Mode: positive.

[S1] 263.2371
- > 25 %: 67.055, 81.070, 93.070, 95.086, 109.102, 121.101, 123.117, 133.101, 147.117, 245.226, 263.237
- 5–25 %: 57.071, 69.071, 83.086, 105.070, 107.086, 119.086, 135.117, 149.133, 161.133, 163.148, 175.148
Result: [M+H]+ of 2,4,6-Tri-tert-butylphenol (C18H30O); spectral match. CC(C)(C)c1cc(C(C)(C)C)cc(C(C)(C)C)c1O. Compound class: Benzene and substituted derivatives. It comes off at 7.3 min.
Peak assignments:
263.237: C18H31O+ precursor
245.226: C18H29+ (loss of H2O)
175.148: C13H19+ (loss of C5H12O)
163.148: C12H19+
161.133: C12H17+
149.133: C11H17+
147.117: C11H15+
135.117: C10H15+
133.101: C10H13+
123.117: C9H15+
121.101: C9H13+
119.086: C9H11+
109.102: C8H13+
107.086: C8H11+
105.070: C8H9+
95.086: C7H11+
93.070: C7H9+
83.086: C6H11+
81.070: C6H9+
69.071: C5H9+
67.055: C5H7+
57.071: C4H9+

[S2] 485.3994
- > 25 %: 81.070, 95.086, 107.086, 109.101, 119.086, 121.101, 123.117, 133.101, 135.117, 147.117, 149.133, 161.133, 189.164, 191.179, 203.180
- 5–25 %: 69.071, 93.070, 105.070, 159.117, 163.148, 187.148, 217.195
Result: Putatively 4,5,9,9,13,20,20-heptamethyl-24-oxahexacyclo[17.3.2.0<1,18>.0<4,17>.0<5,14>.0< 8,13>]tetracos-10-yl acetate (C32H52O3, [M+H]+): C12C3OCC1(CCC3(C)C)CCC1(C)C2CCC2C3(C)CCC(OC(C)=O)C(C)(C)C3CCC21C. It comes off at 7.4 min.
Peak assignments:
217.195: C16H25+
203.180: C15H23+
191.179: C14H23+
189.164: C14H21+
187.148: C14H19+
163.148: C12H19+
161.133: C12H17+
159.117: C12H15+
149.133: C11H17+
147.117: C11H15+
135.117: C10H15+
133.101: C10H13+
123.117: C9H15+
121.101: C9H13+
119.086: C9H11+
109.101: C8H13+
107.086: C8H11+
105.070: C8H9+
95.086: C7H11+
93.070: C7H9+
81.070: C6H9+
69.071: C5H9+

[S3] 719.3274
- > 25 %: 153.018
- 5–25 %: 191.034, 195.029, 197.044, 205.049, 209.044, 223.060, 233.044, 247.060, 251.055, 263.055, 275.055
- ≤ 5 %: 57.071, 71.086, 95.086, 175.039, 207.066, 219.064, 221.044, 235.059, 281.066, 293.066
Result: Unknown. It comes off at 7.1 min.

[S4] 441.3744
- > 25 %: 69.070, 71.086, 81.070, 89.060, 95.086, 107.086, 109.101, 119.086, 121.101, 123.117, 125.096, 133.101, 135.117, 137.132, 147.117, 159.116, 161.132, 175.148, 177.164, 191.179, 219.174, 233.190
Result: C30H48O2, [M+H]+: 22-Hydoxy-2-hopen-1-one or an isomer (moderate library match). CC(C)(O)C1CCC2(C)C1CCC1(C)C2CCC2C3(C)C(=O)C=CC(C)(C)C3CCC21C Ambiguous: Soyaspongenol C (CC1(C)C=CC2(C)CCC3(C)C(=CCC4C5(C)CCC(O)C(C)(CO)C5CCC43C)C2C1) fits too. It comes off at 8.1 min.
Peak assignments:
233.190: C16H25O+
219.174: C15H23O+
191.179: C14H23+
177.164: C13H21+
175.148: C13H19+
161.132: C12H17+
159.116: C12H15+
147.117: C11H15+
137.132: C10H17+
135.117: C10H15+
133.101: C10H13+
125.096: C8H13O+
123.117: C9H15+
121.101: C9H13+
119.086: C9H11+
109.101: C8H13+
107.086: C8H11+
95.086: C7H11+
81.070: C6H9+
69.070: C5H9+

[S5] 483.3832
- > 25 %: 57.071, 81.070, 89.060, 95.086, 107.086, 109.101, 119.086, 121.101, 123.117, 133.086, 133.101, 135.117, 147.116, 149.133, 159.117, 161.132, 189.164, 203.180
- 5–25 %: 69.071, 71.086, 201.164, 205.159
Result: Best formula C32H50O3 as [M+H]+; not identified further. It comes off at 7.5 min.
Peak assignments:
205.159: C14H21O+
203.180: C15H23+
201.164: C15H21+
189.164: C14H21+
161.132: C12H17+
159.117: C12H15+
149.133: C11H17+
147.116: C11H15+
135.117: C10H15+
133.101: C10H13+
123.117: C9H15+
121.101: C9H13+
119.086: C9H11+
109.101: C8H13+
107.086: C8H11+
95.086: C7H11+
81.070: C6H9+
71.086: C5H11+
69.071: C5H9+
57.071: C4H9+

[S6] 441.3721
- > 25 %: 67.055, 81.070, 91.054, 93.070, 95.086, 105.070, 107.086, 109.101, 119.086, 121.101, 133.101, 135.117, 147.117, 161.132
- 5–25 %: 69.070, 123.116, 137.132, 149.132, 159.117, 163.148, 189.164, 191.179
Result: [M+H-2H2O]+, C30H52O4, C1(C)(C)C(O)CCC2(C)C1C(O)CC1(C)C2CC(O)C2C(C(C)(O)CCC=C(C)C)CCC21C, Protopanaxatriol [level 2]. Compound class: Lipids and lipid-like molecules > Prenol lipids. It comes off at 7.8 min.
Peak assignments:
189.164: C14H21+
163.148: C12H19+
161.132: C12H17+
159.117: C12H15+
149.132: C11H17+
147.117: C11H15+
135.117: C10H15+
133.101: C10H13+
123.116: C9H15+
121.101: C9H13+
119.086: C9H11+
109.101: C8H13+
107.086: C8H11+
105.070: C8H9+
95.086: C7H11+
93.070: C7H9+
91.054: C7H7+
81.070: C6H9+
69.070: C5H9+ (piece *CC=C(C)C)
67.055: C5H7+

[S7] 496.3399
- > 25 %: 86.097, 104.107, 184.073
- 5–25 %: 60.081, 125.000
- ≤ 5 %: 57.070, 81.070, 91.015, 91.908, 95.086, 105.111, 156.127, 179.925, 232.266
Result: LPC 16:0, C24H50NO7P, [M+H]+; lysophosphatidylcholine by its class-specific fragments. It comes off at 6.1 min.
Peak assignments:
184.073: C5H15NO4P+
125.000: C2H6O4P+
104.107: C5H14NO+
95.086: C7H11+
86.097: C5H12N+
60.081: C3H10N+

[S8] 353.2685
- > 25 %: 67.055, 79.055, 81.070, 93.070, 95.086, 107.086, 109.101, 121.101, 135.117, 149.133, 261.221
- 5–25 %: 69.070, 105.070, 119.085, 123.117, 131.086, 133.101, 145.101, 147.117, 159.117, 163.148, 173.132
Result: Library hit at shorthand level: MG 18:3 | C21H36O4 | [M+H]+. Double-bond position and branching are not determined. It comes off at 6.5 min.
Peak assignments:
261.221: C18H29O+ (loss of C3H8O3)
173.132: C13H17+
163.148: C12H19+
159.117: C12H15+
149.133: C11H17+
147.117: C11H15+
145.101: C11H13+
135.117: C10H15+
133.101: C10H13+
131.086: C10H11+
123.117: C9H15+
121.101: C9H13+
119.085: C9H11+
109.101: C8H13+
107.086: C8H11+
105.070: C8H9+
95.086: C7H11+
93.070: C7H9+
81.070: C6H9+
79.055: C6H7+
69.070: C5H9+
67.055: C5H7+

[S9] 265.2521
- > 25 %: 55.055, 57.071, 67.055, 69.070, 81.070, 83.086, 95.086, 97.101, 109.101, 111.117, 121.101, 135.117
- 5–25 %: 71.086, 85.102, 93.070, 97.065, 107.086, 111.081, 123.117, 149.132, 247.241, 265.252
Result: [M+H-H2O]+ of FA 18:1, C18H34O2; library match, given at the level the spectrum supports. Compound class: fatty acid. It comes off at 7.3 min.
Peak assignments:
265.252: C18H33O+ precursor
149.132: C11H17+
135.117: C10H15+
123.117: C9H15+
121.101: C9H13+
111.117: C8H15+
111.081: C7H11O+
109.101: C8H13+
107.086: C8H11+
97.101: C7H13+
97.065: C6H9O+
95.086: C7H11+
93.070: C7H9+
85.102: C6H13+
83.086: C6H11+
81.070: C6H9+
71.086: C5H11+
69.070: C5H9+
67.055: C5H7+
57.071: C4H9+
55.055: C4H7+

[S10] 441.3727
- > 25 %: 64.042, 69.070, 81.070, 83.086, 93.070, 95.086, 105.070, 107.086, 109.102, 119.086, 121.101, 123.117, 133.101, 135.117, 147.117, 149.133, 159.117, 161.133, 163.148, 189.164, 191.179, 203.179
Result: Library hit: 22-Hydoxy-2-hopen-1-one; C30H48O2; [M+H]+; CC(C)(O)C1CCC2(C)C1CCC1(C)C2CCC2C3(C)C(=O)C=CC(C)(C)C3CCC21C. It comes off at 7.2 min.
Peak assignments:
203.179: C15H23+
191.179: C14H23+
189.164: C14H21+
163.148: C12H19+
161.133: C12H17+
159.117: C12H15+
149.133: C11H17+
147.117: C11H15+
135.117: C10H15+
133.101: C10H13+
123.117: C9H15+
121.101: C9H13+
119.086: C9H11+
109.102: C8H13+
107.086: C8H11+
105.070: C8H9+
95.086: C7H11+
93.070: C7H9+
83.086: C6H11+
81.070: C6H9+
69.070: C5H9+

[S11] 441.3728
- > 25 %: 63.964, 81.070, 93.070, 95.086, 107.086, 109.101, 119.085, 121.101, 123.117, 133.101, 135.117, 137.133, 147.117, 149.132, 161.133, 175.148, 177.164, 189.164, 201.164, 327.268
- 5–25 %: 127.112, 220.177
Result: Level 3: C30H48O2 | [M+H]+ | 22-Hydoxy-2-hopen-1-one or isomer | C12CCC3C4(C)CCC(C(C)(C)O)C4CCC3(C)C1(C)CCC1C(C)(C)C=CC(=O)C12C. It comes off at 7.8 min.
Peak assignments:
201.164: C15H21+
189.164: C14H21+
177.164: C13H21+
175.148: C13H19+
161.133: C12H17+
149.132: C11H17+
147.117: C11H15+
137.133: C10H17+
135.117: C10H15+
133.101: C10H13+
123.117: C9H15+
121.101: C9H13+
119.085: C9H11+
109.101: C8H13+
107.086: C8H11+
95.086: C7H11+
93.070: C7H9+
81.070: C6H9+

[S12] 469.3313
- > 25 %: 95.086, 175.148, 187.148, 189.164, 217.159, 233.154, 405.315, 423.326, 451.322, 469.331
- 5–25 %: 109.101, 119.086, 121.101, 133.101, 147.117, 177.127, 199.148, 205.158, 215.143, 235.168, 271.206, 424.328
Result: C30H44O4, [M+H]+: CC1(C(=O)O)CCC2(C)CCC3(C)C(=C2C1)CC(=O)C1C2(C)CCC(=O)C(C)(C)C2CCC13C or an isomer (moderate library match). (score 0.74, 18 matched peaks). It comes off at 6.1 min.
Peak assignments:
469.331: C30H45O4+ precursor
451.322: C30H43O3+ (loss of H2O)
423.326: C29H43O2+ (loss of CH2O2)
405.315: C29H41O+ (loss of CH2O2 + H2O)
233.154: C15H21O2+
217.159: C15H21O+
189.164: C14H21+
175.148: C13H19+
147.117: C11H15+
133.101: C10H13+
121.101: C9H13+
119.086: C9H11+
95.086: C7H11+

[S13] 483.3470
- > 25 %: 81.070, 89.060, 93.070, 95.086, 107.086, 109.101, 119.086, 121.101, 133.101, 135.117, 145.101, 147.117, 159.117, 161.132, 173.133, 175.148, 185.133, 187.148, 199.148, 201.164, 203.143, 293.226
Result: Level 3: C31H46O4 | [M+H]+ | COC(=O)C1(C)CCC2(C)CCC3(C)C(=CC(=O)C4C5(C)CCC(=O)C(C)(C)C5CCC43C)C2C1 or isomer Alternative with the same formula: COC(=O)C1(C)CCC2(C)CCC3(C)C(=C2C1)CC(=O)C1C2(C)CCC(=O)C(C)(C)C2CCC13C. Belongs to Prenol lipids. It comes off at 7.5 min.
Peak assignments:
199.148: C15H19+
187.148: C14H19+
175.148: C13H19+
173.133: C13H17+
161.132: C12H17+
159.117: C12H15+
147.117: C11H15+
145.101: C11H13+
135.117: C10H15+
133.101: C10H13+
121.101: C9H13+
119.086: C9H11+
109.101: C8H13+
107.086: C8H11+
95.086: C7H11+
93.070: C7H9+
81.070: C6H9+

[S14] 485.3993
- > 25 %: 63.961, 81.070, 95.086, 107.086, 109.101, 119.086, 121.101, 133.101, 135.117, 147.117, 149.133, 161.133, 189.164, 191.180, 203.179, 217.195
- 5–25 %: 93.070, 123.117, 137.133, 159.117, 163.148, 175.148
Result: [M+H]+ of 4,5,9,9,13,20,20-heptamethyl-24-oxahexacyclo[17.3.2.0<1,18>.0<4,17>.0<5,14>.0< 8,13>]tetracos-10-yl acetate (C32H52O3); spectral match. CC(=O)OC1CCC2(C)C(CCC3(C)C2CCC2C4C5OCC4(CCC5(C)C)CCC23C)C1(C)C. It comes off at 7.6 min.
Peak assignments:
217.195: C16H25+
191.180: C14H23+
189.164: C14H21+
175.148: C13H19+
163.148: C12H19+
161.133: C12H17+
159.117: C12H15+
149.133: C11H17+
147.117: C11H15+
137.133: C10H17+
135.117: C10H15+
133.101: C10H13+
123.117: C9H15+
121.101: C9H13+
119.086: C9H11+
109.101: C8H13+
107.086: C8H11+
95.086: C7H11+
93.070: C7H9+
81.070: C6H9+

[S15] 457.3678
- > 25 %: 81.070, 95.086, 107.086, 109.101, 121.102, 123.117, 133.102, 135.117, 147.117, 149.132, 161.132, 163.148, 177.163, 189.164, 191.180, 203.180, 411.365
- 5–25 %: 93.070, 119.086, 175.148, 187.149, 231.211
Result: Level 2: Ursolic acid | C30H48O3 | [M+H]+ | CC1CCC2(C(=O)O)CCC3(C)C(=CCC4C5(C)CCC(O)C(C)(C)C5CCC43C)C2C1C. It comes off at 7.0 min.
Peak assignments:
231.211: C17H27+
203.180: C15H23+
191.180: C14H23+
189.164: C14H21+
187.149: C14H19+
177.163: C13H21+
175.148: C13H19+
163.148: C12H19+
161.132: C12H17+
149.132: C11H17+
147.117: C11H15+
135.117: C10H15+
133.102: C10H13+
123.117: C9H15+
121.102: C9H13+
119.086: C9H11+
109.101: C8H13+
107.086: C8H11+
95.086: C7H11+
93.070: C7H9+
81.070: C6H9+

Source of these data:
Organism: Euphorbiaceae
Instrument: Q-Exactive Plus
Preparation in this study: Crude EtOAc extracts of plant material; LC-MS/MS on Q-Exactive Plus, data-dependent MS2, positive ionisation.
Method: Q-Exactive Plus, ddMS2, positive mode
Setting: New Caledonia
Material: plant crude extract
Extract: ethyl acetate
Title: New Caledonian Euphorbiaceae part2
